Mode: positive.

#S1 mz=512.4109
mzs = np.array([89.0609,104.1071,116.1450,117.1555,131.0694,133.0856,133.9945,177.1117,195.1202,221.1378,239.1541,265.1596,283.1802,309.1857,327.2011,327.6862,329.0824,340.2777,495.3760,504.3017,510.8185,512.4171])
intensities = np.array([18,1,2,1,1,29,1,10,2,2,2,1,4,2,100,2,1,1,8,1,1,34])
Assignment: Likely formula C26H54O8 ([M+NH4]+, ion C26H58NO8+). Class: Organooxygen compounds. Confidence 0.95. RT 7.9 min.
Candidates for C26H54O8 [M+NH4]+, with the chance of each: Dodecylheptaglycol, CCCCCCCCCCCCOCCOCCOCCOCCOCCOCCOCCO, p=0.18; CCCCCCCCCCC(C)OCCOCCOCCOCCOCCOCCOCCO (in silico), p=0.07; CCCCCCCC(CCCC)OCCOCCOCCOCCOCCOCCOCCO, p=0.06; other, p=0.69
Peaks: m/z 512.4171 C26H58NO8+ (precursor); m/z 327.2011 C14H31O8+; m/z 177.1117 C8H17O4+; m/z 133.0856 C6H13O3+; m/z 89.0609 C4H9O2+

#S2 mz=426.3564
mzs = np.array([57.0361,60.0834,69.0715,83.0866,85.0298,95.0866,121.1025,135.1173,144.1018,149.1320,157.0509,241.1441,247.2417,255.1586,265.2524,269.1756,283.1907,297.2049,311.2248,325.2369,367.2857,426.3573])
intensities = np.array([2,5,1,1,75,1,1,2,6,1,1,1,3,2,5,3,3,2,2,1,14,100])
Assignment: Composition C25H48NO4+; not identified further. Confidence 1.00. RT 7.8 min.
Peaks: m/z 426.3573 C25H48NO4+ (precursor); m/z 367.2857 C22H39O4+ (loss of C3H9N); m/z 265.2524 C18H33O+; m/z 144.1018 C7H14NO2+; m/z 85.0298 C4H5O2+

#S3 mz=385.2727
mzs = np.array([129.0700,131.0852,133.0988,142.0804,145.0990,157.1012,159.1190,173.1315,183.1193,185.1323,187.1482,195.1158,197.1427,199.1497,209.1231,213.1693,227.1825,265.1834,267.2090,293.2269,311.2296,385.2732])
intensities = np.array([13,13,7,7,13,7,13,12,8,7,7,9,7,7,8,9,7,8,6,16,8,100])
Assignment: Composition C25H37O3+; not identified further. Confidence 0.92. RT 7.9 min.
Peaks: m/z 385.2732 C25H37O3+ (precursor); m/z 293.2269 C22H29+ (loss of C3H8O3); m/z 265.1834 C16H25O3+; m/z 199.1497 C15H19+; m/z 187.1482 C14H19+; m/z 185.1323 C14H17+; m/z 183.1193 C14H15+; m/z 159.1190 C12H15+; m/z 157.1012 C12H13+; m/z 131.0852 C10H11+; m/z 129.0700 C10H9+

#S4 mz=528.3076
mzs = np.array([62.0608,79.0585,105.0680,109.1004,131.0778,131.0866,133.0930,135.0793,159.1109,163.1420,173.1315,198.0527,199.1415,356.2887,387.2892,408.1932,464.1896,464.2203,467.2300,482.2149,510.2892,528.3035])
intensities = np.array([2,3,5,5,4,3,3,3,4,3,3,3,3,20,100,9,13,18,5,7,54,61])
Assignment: LPE 22:5, C27H46NO7P, [M+H]+; lysophosphatidylethanolamine by its class-specific fragments. RT 8.0 min.
Peaks: m/z 387.2892 C25H39O3+; m/z 109.1004 C8H13+

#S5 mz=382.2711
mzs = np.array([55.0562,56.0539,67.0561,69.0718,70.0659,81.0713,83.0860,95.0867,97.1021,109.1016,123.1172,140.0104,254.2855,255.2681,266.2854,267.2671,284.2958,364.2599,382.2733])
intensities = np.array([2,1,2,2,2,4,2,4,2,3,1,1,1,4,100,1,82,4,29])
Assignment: SPBP 18:0;O2, C18H40NO5P, [M+H]+ (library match). Class: sphingoid base phosphate. RT 7.9 min.
Peaks: m/z 382.2733 C18H41NO5P+ (precursor); m/z 364.2599 C18H39NO4P+ (loss of H2O); m/z 284.2958 C18H38NO+ (loss of H3PO4); m/z 255.2681 C17H35O+; m/z 95.0867 C7H11+; m/z 81.0713 C6H9+

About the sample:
Sample origin: Homo sapiens
Mass spectrometer: Q-Tof Premier
Study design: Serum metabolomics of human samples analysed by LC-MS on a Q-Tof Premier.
Sample: method: Q-Tof Premier; material: serum
Project: serum metabolomics
Keywords: serum, metabolomics
MassIVE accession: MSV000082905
